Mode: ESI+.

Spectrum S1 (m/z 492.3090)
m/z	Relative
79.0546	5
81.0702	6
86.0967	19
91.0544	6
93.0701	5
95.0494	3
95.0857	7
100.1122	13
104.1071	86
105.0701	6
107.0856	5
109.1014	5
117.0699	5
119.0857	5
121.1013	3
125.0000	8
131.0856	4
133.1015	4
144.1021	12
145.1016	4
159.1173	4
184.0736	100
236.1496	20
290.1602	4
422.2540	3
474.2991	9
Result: LPC 16:2, C24H46NO7P, [M+H]+; lysophosphatidylcholine by its class-specific fragments. Double-bond position and branching are not determined. Elutes at 561 s.
Peak formulas, by exact mass: 79.0546 C6H7+; 81.0702 C6H9+; 86.0967 C5H12N+; 91.0544 C7H7+; 93.0701 C7H9+; 95.0857 C7H11+; 100.1122 C6H14N+; 104.1071 C5H14NO+; 105.0701 C8H9+; 107.0856 C8H11+; 109.1014 C8H13+; 117.0699 C9H9+; 119.0857 C9H11+; 125.0000 C2H6O4P+; 133.1015 C10H13+; 144.1021 C7H14NO2+; 159.1173 C12H15+; 184.0736 C5H15NO4P+; 474.2991 C24H45NO6P+ (loss of H2O)

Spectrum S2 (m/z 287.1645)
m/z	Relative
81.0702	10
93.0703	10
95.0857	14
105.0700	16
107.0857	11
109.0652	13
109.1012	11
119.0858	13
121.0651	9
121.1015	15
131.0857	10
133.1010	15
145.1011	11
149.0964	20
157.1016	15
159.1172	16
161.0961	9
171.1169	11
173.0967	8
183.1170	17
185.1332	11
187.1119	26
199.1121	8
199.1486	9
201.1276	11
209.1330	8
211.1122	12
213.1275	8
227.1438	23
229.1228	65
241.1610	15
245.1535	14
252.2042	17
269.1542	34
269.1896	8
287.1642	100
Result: The ion is C18H23O3+. (p = 1.00). Elutes at 565 s.
Peak formulas, by exact mass: 81.0702 C6H9+; 93.0703 C7H9+ (loss of C11H14O3); 95.0857 C7H11+ (loss of C11H12O3); 105.0700 C8H9+ (loss of C10H14O3); 107.0857 C8H11+ (loss of C10H12O3); 109.0652 C7H9O+ (loss of C11H14O2); 109.1012 C8H13+ (loss of C10H10O3); 119.0858 C9H11+ (loss of C9H12O3); 121.0651 C8H9O+ (loss of C10H14O2); 121.1015 C9H13+ (loss of C9H10O3); 131.0857 C10H11+ (loss of C8H12O3); 133.1010 C10H13+ (loss of C8H10O3); 145.1011 C11H13+ (loss of C7H10O3); 149.0964 C10H13O+ (loss of C8H10O2); 157.1016 C12H13+ (loss of C6H10O3); 159.1172 C12H15+ (loss of C6H8O3); 161.0961 C11H13O+ (loss of C7H10O2); 171.1169 C13H15+ (loss of C5H8O3); 173.0967 C12H13O+ (loss of C6H10O2); 183.1170 C14H15+ (loss of C4H8O3); 185.1332 C14H17+ (loss of C4H6O3); 187.1119 C13H15O+ (loss of C5H8O2); 199.1121 C14H15O+ (loss of C4H8O2); 199.1486 C15H19+ (loss of C3H4O3); 201.1276 C14H17O+ (loss of C4H6O2); 209.1330 C16H17+ (loss of C2H6O3); 211.1122 C15H15O+ (loss of C3H8O2); 213.1275 C15H17O+ (loss of C3H6O2); 227.1438 C16H19O+ (loss of C2H4O2); 229.1228 C15H17O2+ (loss of C3H6O); 245.1535 C16H21O2+ (loss of C2H2O); 269.1542 C18H21O2+ (loss of H2O); 287.1642 C18H23O3+ (precursor)

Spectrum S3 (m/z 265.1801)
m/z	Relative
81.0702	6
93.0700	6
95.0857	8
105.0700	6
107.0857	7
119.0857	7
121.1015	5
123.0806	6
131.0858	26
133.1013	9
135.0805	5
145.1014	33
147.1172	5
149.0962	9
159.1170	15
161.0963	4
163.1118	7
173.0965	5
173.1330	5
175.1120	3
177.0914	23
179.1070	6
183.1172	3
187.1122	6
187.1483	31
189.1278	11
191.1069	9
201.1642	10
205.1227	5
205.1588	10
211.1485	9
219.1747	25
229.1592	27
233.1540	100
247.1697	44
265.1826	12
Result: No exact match. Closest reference: 9a-hydroxy-3,4a,5-trimethyl-5,6,7,8,8a,9-hexahydro-4H-benzo[f][1]benzofuran-2-one, CC1=C2CC3(C)C(C)CCCC3CC2(O)OC1=O ([M+H]+ 251.1642), shifted by +14.0157 (+CH2). 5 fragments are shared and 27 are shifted. Formula C16H24O3, [M+H]+. The scaffold is a hypothesis. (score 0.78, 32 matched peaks). Elutes at 557 s.
Peak formulas, by exact mass: 81.0702 C6H9+ (loss of C10H16O3); 93.0700 C7H9+ (loss of C9H16O3); 95.0857 C7H11+ (loss of C9H14O3); 105.0700 C8H9+ (loss of C8H16O3); 107.0857 C8H11+ (loss of C8H14O3); 119.0857 C9H11+ (loss of C7H14O3); 121.1015 C9H13+ (loss of C7H12O3); 123.0806 C8H11O+ (loss of C8H14O2); 131.0858 C10H11+ (loss of C6H14O3); 133.1013 C10H13+ (loss of C6H12O3); 135.0805 C9H11O+ (loss of C7H14O2); 145.1014 C11H13+ (loss of C5H12O3); 147.1172 C11H15+ (loss of C5H10O3); 149.0962 C10H13O+ (loss of C6H12O2); 159.1170 C12H15+ (loss of C4H10O3); 161.0963 C11H13O+ (loss of C5H12O2); 163.1118 C11H15O+ (loss of C5H10O2); 173.1330 C13H17+ (loss of C3H8O3); 177.0914 C11H13O2+ (loss of C5H12O); 179.1070 C11H15O2+ (loss of C5H10O); 187.1122 C13H15O+ (loss of C3H10O2); 187.1483 C14H19+ (loss of C2H6O3); 191.1069 C12H15O2+ (loss of C4H10O); 201.1642 C15H21+ (loss of CH2O2 + H2O); 205.1227 C13H17O2+ (loss of C3H8O); 205.1588 C14H21O+ (loss of C2H4O2); 219.1747 C15H23O+ (loss of CH2O2); 229.1592 C16H21O+ (loss of 2 H2O); 233.1540 C15H21O2+ (loss of CH4O); 247.1697 C16H23O2+ (loss of H2O); 265.1826 C16H25O3+ (precursor)

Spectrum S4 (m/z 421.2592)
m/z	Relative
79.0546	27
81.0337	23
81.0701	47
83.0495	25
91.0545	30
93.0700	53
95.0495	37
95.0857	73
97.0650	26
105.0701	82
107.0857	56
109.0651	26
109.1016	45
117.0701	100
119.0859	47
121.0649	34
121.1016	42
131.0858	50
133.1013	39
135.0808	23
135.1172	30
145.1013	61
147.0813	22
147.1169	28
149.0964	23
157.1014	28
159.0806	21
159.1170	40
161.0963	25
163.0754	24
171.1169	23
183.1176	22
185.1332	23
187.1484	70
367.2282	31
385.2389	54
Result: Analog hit: Bufalin | CC12CCC(O)CC1CCC1C2CCC2(C)C(c3ccc(=O)oc3)CCC12O | [M+H]+ | delta +34.0055 | +H2O2. (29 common, 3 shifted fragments) Formula C24H36O6, [M+H]+. The formula is firmer than the structure. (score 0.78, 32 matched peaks). Elutes at 586 s.
Peak formulas, by exact mass: 79.0546 C6H7+; 81.0701 C6H9+; 91.0545 C7H7+; 93.0700 C7H9+; 95.0857 C7H11+; 105.0701 C8H9+; 107.0857 C8H11+; 109.1016 C8H13+; 117.0701 C9H9+; 119.0859 C9H11+; 121.0649 C8H9O+; 121.1016 C9H13+; 131.0858 C10H11+; 133.1013 C10H13+; 135.1172 C10H15+; 145.1013 C11H13+; 147.0813 C10H11O+; 147.1169 C11H15+; 157.1014 C12H13+; 159.1170 C12H15+; 161.0963 C11H13O+; 163.0754 C10H11O2+; 171.1169 C13H15+; 183.1176 C14H15+; 185.1332 C14H17+; 187.1484 C14H19+; 385.2389 C24H33O4+ (loss of 2 H2O)

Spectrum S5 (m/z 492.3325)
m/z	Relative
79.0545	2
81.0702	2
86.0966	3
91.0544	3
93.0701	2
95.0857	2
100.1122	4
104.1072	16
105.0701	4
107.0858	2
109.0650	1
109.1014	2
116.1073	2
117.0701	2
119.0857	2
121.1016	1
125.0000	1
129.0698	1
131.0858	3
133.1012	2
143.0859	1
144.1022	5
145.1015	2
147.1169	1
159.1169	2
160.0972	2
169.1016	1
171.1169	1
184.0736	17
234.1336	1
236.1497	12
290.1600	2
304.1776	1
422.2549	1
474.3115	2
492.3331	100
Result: [M+H]+ of LDGTS 18:5, C28H45NO6 (rule-based lipid annotation). Elutes at 565 s.
Peak formulas, by exact mass: 79.0545 C6H7+; 81.0702 C6H9+; 91.0544 C7H7+; 93.0701 C7H9+; 95.0857 C7H11+; 100.1122 C6H14N+; 105.0701 C8H9+; 107.0858 C8H11+; 109.0650 C7H9O+; 109.1014 C8H13+; 116.1073 C6H14NO+; 117.0701 C9H9+; 119.0857 C9H11+; 121.1016 C9H13+; 129.0698 C10H9+; 131.0858 C10H11+; 133.1012 C10H13+; 143.0859 C11H11+; 144.1022 C7H14NO2+; 145.1015 C11H13+; 147.1169 C11H15+; 159.1169 C12H15+; 160.0972 C7H14NO3+; 169.1016 C13H13+; 171.1169 C13H15+; 234.1336 C10H20NO5+; 236.1497 C10H22NO5+; 290.1600 C13H24NO6+; 422.2549 C23H36NO6+ (loss of C5H10); 492.3331 C28H46NO6+ (precursor)

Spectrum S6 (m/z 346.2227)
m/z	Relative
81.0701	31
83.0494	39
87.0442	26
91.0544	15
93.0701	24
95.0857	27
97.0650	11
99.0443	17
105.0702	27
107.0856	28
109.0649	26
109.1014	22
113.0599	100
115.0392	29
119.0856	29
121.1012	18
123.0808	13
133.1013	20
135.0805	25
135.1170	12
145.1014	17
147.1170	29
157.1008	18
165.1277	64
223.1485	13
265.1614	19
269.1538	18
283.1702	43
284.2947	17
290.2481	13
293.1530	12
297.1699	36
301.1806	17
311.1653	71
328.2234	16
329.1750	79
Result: The ion is C17H32NO6+. Another ion of the same compound would help confirm this. (p = 0.95). Elutes at 560 s.
Peak formulas, by exact mass: 81.0701 C6H9+; 83.0494 C5H7O+; 87.0442 C4H7O2+; 91.0544 C7H7+; 93.0701 C7H9+; 95.0857 C7H11+; 97.0650 C6H9O+; 99.0443 C5H7O2+; 105.0702 C8H9+; 107.0856 C8H11+; 109.0649 C7H9O+; 109.1014 C8H13+; 113.0599 C6H9O2+; 115.0392 C5H7O3+; 119.0856 C9H11+; 121.1012 C9H13+; 123.0808 C8H11O+; 133.1013 C10H13+; 135.0805 C9H11O+; 135.1170 C10H15+; 145.1014 C11H13+; 147.1170 C11H15+ (loss of C6H17NO6); 157.1008 C12H13+ (loss of C5H19NO6); 165.1277 C11H17O+ (loss of C6H15NO5); 297.1699 C16H25O5+ (loss of CH7NO)

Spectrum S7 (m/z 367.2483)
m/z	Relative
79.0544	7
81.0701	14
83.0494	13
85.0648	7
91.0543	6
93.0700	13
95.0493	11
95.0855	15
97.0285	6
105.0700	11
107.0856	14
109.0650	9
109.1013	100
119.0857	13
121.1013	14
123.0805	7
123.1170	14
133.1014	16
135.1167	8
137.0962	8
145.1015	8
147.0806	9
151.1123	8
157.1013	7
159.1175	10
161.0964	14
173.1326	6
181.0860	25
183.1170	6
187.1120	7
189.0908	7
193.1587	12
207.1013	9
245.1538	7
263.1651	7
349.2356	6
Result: The ion is C21H35O5+. (p = 1.00). Elutes at 578 s.
Peak formulas, by exact mass: 79.0544 C6H7+; 81.0701 C6H9+; 83.0494 C5H7O+; 85.0648 C5H9O+; 91.0543 C7H7+; 93.0700 C7H9+; 95.0493 C6H7O+; 95.0855 C7H11+; 97.0285 C5H5O2+; 105.0700 C8H9+; 107.0856 C8H11+; 109.0650 C7H9O+; 109.1013 C8H13+; 119.0857 C9H11+; 121.1013 C9H13+; 123.0805 C8H11O+; 123.1170 C9H15+; 133.1014 C10H13+; 135.1167 C10H15+; 137.0962 C9H13O+; 145.1015 C11H13+; 147.0806 C10H11O+; 151.1123 C10H15O+; 157.1013 C12H13+; 159.1175 C12H15+; 161.0964 C11H13O+; 173.1326 C13H17+ (loss of C8H18O5); 181.0860 C10H13O3+ (loss of C11H22O2); 183.1170 C14H15+ (loss of C7H20O5); 187.1120 C13H15O+ (loss of C8H20O4); 189.0908 C12H13O2+ (loss of C9H22O3); 193.1587 C13H21O+ (loss of C8H14O4); 207.1013 C12H15O3+ (loss of C9H20O2); 263.1651 C16H23O3+ (loss of C5H12O2)

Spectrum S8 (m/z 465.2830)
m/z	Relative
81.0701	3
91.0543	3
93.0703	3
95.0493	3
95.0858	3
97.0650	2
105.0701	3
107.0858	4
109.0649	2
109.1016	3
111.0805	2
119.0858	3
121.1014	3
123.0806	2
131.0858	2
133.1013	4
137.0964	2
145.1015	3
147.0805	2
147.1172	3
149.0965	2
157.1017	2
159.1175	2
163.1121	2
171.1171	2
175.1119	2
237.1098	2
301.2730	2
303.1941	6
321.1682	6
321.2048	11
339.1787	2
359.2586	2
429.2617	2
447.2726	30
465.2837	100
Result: C24H42NaO7+; most likely C24H42O7 as [M+Na]+. No structure assigned. (p = 0.96). Elutes at 571 s.
Peak formulas, by exact mass: 81.0701 C6H9+; 91.0543 C7H7+; 93.0703 C7H9+; 95.0493 C6H7O+; 95.0858 C7H11+; 97.0650 C6H9O+; 105.0701 C8H9+; 107.0858 C8H11+; 109.0649 C7H9O+; 109.1016 C8H13+; 111.0805 C7H11O+; 119.0858 C9H11+; 121.1014 C9H13+; 123.0806 C8H11O+; 131.0858 C10H11+; 133.1013 C10H13+; 137.0964 C9H13O+; 145.1015 C11H13+; 147.0805 C10H11O+; 147.1172 C11H15+; 149.0965 C10H13O+; 157.1017 C12H13+; 159.1175 C12H15+; 163.1121 C11H15O+; 171.1171 C13H15+; 175.1119 C12H15O+; 237.1098 C11H18NaO4+; 303.1941 C17H28NaO3+ (loss of C7H14O4); 321.1682 C16H26NaO5+ (loss of C8H16O2); 321.2048 C17H30NaO4+ (loss of C7H12O3); 339.1787 C16H28NaO6+ (loss of C8H14O); 359.2586 C23H35O3+ (loss of CH7NaO4); 447.2726 C24H40NaO6+ (loss of H2O); 465.2837 C24H42NaO7+ (precursor)

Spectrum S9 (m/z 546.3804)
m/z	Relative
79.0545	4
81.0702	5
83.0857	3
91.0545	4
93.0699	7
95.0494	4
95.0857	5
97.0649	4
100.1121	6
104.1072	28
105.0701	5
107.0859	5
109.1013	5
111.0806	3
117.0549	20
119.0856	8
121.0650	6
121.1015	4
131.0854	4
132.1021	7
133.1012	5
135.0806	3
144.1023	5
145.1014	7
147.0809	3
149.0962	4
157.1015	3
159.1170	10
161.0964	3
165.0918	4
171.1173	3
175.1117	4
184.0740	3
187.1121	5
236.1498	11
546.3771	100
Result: Level 3: LDGTS 22:6 | C32H51NO6 | [M+H]+. Elutes at 585 s.
Peak formulas, by exact mass: 79.0545 C6H7+; 81.0702 C6H9+; 83.0857 C6H11+; 91.0545 C7H7+; 93.0699 C7H9+; 95.0494 C6H7O+; 95.0857 C7H11+; 97.0649 C6H9O+; 100.1121 C6H14N+; 105.0701 C8H9+; 107.0859 C8H11+; 109.1013 C8H13+; 111.0806 C7H11O+; 117.0549 C5H9O3+; 119.0856 C9H11+; 121.0650 C8H9O+; 121.1015 C9H13+; 131.0854 C10H11+; 132.1021 C6H14NO2+; 133.1012 C10H13+; 135.0806 C9H11O+; 144.1023 C7H14NO2+; 145.1014 C11H13+; 147.0809 C10H11O+; 149.0962 C10H13O+; 157.1015 C12H13+; 159.1170 C12H15+; 161.0964 C11H13O+; 165.0918 C10H13O2+; 171.1173 C13H15+; 175.1117 C12H15O+; 187.1121 C13H15O+; 236.1498 C10H22NO5+; 546.3771 C32H52NO6+ (precursor)

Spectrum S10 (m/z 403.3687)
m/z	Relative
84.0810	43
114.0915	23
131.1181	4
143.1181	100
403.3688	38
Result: C26H47N2O+; most likely C26H46N2O as [M+H]+. No structure assigned. Likely class: Prenol lipids. (p = 0.97). Elutes at 555 s.
Possible structures for C26H46N2O [M+H]+ (probability): CC(=O)NCCCCNCC=C(C)CCC=C(C)CCC=C(C)CCC=C(C)C (in silico), p=10%; C=C1CCC2C(C)(C)CCCC2(C)C1CCC(C)=CCNCCCCNC(C)=O (in silico), p=3%; none of these, p=87%
Peak formulas, by exact mass: 84.0810 C5H10N+; 114.0915 C6H12NO+; 131.1181 C6H15N2O+; 143.1181 C7H15N2O+; 403.3688 C26H47N2O+ (precursor)

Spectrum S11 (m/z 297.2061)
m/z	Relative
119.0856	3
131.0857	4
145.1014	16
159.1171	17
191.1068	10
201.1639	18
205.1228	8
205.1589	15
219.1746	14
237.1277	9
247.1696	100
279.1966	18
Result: The ion is C17H29O4+. (p = 1.00). Elutes at 545 s.
Peak formulas, by exact mass: 145.1014 C11H13+ (loss of C6H16O4); 159.1171 C12H15+ (loss of C5H14O4); 201.1639 C15H21+ (loss of C2H8O4); 205.1589 C14H21O+ (loss of C3H8O3); 219.1746 C15H23O+ (loss of C2H6O3); 247.1696 C16H23O2+ (loss of CH6O2); 279.1966 C17H27O3+ (loss of H2O)

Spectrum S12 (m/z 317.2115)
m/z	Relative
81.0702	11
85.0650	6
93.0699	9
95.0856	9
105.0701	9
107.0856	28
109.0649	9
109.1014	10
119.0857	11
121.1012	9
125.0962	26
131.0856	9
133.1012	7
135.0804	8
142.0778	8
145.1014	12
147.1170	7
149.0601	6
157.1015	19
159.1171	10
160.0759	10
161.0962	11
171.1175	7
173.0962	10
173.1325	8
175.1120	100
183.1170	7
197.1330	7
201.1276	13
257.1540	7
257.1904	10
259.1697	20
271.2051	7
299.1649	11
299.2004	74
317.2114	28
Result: The ion is C20H29O3+. (p = 1.00). Elutes at 580 s.
Peak formulas, by exact mass: 81.0702 C6H9+; 85.0650 C5H9O+; 93.0699 C7H9+; 95.0856 C7H11+; 105.0701 C8H9+; 107.0856 C8H11+; 109.0649 C7H9O+; 109.1014 C8H13+; 119.0857 C9H11+ (loss of C11H18O3); 121.1012 C9H13+ (loss of C11H16O3); 125.0962 C8H13O+ (loss of C12H16O2); 131.0856 C10H11+ (loss of C10H18O3); 133.1012 C10H13+ (loss of C10H16O3); 135.0804 C9H11O+ (loss of C11H18O2); 145.1014 C11H13+ (loss of C9H16O3); 147.1170 C11H15+ (loss of C9H14O3); 149.0601 C9H9O2+ (loss of C11H20O); 157.1015 C12H13+ (loss of C8H16O3); 159.1171 C12H15+ (loss of C8H14O3); 161.0962 C11H13O+ (loss of C9H16O2); 171.1175 C13H15+ (loss of C7H14O3); 173.0962 C12H13O+ (loss of C8H16O2); 173.1325 C13H17+ (loss of C7H12O3); 175.1120 C12H15O+ (loss of C8H14O2); 183.1170 C14H15+ (loss of C6H14O3); 197.1330 C15H17+ (loss of C5H12O3); 201.1276 C14H17O+ (loss of C6H12O2); 257.1540 C17H21O2+ (loss of C3H8O); 257.1904 C18H25O+ (loss of C2H4O2); 259.1697 C17H23O2+ (loss of C3H6O); 271.2051 C19H27O+ (loss of CH2O2); 299.2004 C20H27O2+ (loss of H2O); 317.2114 C20H29O3+ (precursor)

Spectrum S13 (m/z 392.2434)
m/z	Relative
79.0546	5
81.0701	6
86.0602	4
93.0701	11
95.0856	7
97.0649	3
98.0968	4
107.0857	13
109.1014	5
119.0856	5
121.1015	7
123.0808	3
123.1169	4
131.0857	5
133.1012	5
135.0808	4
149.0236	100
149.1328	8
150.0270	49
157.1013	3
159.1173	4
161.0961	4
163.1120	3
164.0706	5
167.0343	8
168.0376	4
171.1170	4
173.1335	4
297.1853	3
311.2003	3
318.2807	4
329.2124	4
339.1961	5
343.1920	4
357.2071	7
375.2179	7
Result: C22H34NO5+; most likely C22H30O5 as [M+NH4]+. No structure assigned. (p = 0.95). Elutes at 583 s.
Peak formulas, by exact mass: 79.0546 C6H7+; 81.0701 C6H9+; 93.0701 C7H9+; 95.0856 C7H11+; 107.0857 C8H11+; 109.1014 C8H13+; 119.0856 C9H11+; 121.1015 C9H13+; 123.1169 C9H15+; 131.0857 C10H11+; 133.1012 C10H13+; 149.0236 C8H5O3+; 149.1328 C11H17+; 164.0706 C9H10NO2+; 167.0343 C8H7O4+; 329.2124 C21H29O3+ (loss of CH5NO2); 339.1961 C22H27O3+ (loss of 2 H2O + NH3); 357.2071 C22H29O4+ (loss of H2O + NH3); 375.2179 C22H31O5+ (loss of NH3)

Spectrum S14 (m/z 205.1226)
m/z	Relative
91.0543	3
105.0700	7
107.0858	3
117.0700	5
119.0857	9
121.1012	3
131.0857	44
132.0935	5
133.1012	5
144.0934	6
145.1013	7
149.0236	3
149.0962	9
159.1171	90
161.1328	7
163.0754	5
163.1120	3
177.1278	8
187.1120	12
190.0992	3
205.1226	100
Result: The ion is C13H17O2+. (p = 1.00). Elutes at 564 s.
Peak formulas, by exact mass: 105.0700 C8H9+ (loss of C5H8O2); 117.0700 C9H9+ (loss of C4H8O2); 119.0857 C9H11+ (loss of C4H6O2); 131.0857 C10H11+ (loss of C3H6O2); 133.1012 C10H13+ (loss of C3H4O2); 145.1013 C11H13+ (loss of C2H4O2); 149.0962 C10H13O+ (loss of C3H4O); 159.1171 C12H15+ (loss of CH2O2); 161.1328 C12H17+ (loss of CO2); 163.0754 C10H11O2+ (loss of C3H6); 177.1278 C12H17O+ (loss of CO); 187.1120 C13H15O+ (loss of H2O); 205.1226 C13H17O2+ (precursor)

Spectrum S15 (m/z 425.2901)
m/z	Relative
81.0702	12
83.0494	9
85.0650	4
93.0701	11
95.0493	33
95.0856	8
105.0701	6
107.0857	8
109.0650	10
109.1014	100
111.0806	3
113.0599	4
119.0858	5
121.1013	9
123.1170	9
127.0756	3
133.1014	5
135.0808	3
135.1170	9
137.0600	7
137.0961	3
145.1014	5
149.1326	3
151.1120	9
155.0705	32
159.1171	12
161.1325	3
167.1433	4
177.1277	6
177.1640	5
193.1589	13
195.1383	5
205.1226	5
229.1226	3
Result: The ion is C24H41O6+. (p = 1.00). Elutes at 571 s.
Peak formulas, by exact mass: 81.0702 C6H9+; 83.0494 C5H7O+; 85.0650 C5H9O+; 93.0701 C7H9+; 95.0493 C6H7O+; 95.0856 C7H11+; 105.0701 C8H9+; 107.0857 C8H11+; 109.0650 C7H9O+; 109.1014 C8H13+; 119.0858 C9H11+; 121.1013 C9H13+; 123.1170 C9H15+; 133.1014 C10H13+; 135.1170 C10H15+; 137.0600 C8H9O2+; 145.1014 C11H13+; 151.1120 C10H15O+; 155.0705 C8H11O3+; 159.1171 C12H15+; 167.1433 C11H19O+; 177.1277 C12H17O+; 177.1640 C13H21+; 193.1589 C13H21O+; 195.1383 C12H19O2+; 205.1226 C13H17O2+

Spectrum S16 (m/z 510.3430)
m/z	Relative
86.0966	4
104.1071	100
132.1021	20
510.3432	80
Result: The ion is C28H48NO7+. Likely class: Fatty Acyls. (p = 0.91). Elutes at 563 s.
Peak formulas, by exact mass: 104.1071 C5H14NO+; 132.1021 C6H14NO2+; 510.3432 C28H48NO7+ (precursor)

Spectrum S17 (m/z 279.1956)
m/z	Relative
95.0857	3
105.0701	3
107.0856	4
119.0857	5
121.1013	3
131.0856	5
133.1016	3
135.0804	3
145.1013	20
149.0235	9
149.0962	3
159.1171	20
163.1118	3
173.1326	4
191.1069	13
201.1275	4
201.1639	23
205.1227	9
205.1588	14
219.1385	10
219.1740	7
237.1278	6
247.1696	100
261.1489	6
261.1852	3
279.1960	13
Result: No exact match. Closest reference: Methyl jasmonate, CCC=CCC1C(=O)CCC1CC(=O)OC ([M+H]+ 225.1485), shifted by +54.0470 (+C4H6). (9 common, 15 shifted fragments) That gives C17H26O3 ([M+H]+). The formula is firmer than the structure. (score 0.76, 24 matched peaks) Co-elutes with S11, which gives this ion as a fragment: possibly formed in the source. Elutes at 545 s.
Peak formulas, by exact mass: 95.0857 C7H11+ (loss of C10H16O3); 105.0701 C8H9+ (loss of C9H18O3); 107.0856 C8H11+ (loss of C9H16O3); 119.0857 C9H11+ (loss of C8H16O3); 121.1013 C9H13+ (loss of C8H14O3); 131.0856 C10H11+ (loss of C7H16O3); 133.1016 C10H13+ (loss of C7H14O3); 145.1013 C11H13+ (loss of C6H14O3); 149.0962 C10H13O+ (loss of C7H14O2); 159.1171 C12H15+ (loss of C5H12O3); 163.1118 C11H15O+ (loss of C6H12O2); 173.1326 C13H17+ (loss of C4H10O3); 191.1069 C12H15O2+ (loss of C5H12O); 201.1639 C15H21+ (loss of C2H6O3); 205.1227 C13H17O2+ (loss of C4H10O); 205.1588 C14H21O+ (loss of C3H6O2); 219.1385 C14H19O2+ (loss of C3H8O); 219.1740 C15H23O+ (loss of C2H4O2); 247.1696 C16H23O2+ (loss of CH4O); 261.1852 C17H25O2+ (loss of H2O); 279.1960 C17H27O3+ (precursor)

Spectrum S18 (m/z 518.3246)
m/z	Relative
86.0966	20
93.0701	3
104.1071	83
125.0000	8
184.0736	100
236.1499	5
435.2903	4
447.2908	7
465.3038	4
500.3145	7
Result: Level 3: LPC 18:3 | C26H48NO7P | [M+H]+. Elutes at 578 s.
Peak formulas, by exact mass: 86.0966 C5H12N+; 104.1071 C5H14NO+; 125.0000 C2H6O4P+; 184.0736 C5H15NO4P+; 500.3145 C26H47NO6P+ (loss of H2O)

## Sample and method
Source given for the study: Ocean Environmental Samples
Mass spectrometer: Q Exactive
Study design: Environmental ocean samples from a plumes and blooms study were profiled by untargeted LC-MS on a Q Exactive. Domoic acid and related standards are included as reference compounds.
Method: Q Exactive LC-MS
Project: 220420 PlumesBlooms EnvMetabOrbi
Tags: Ocean
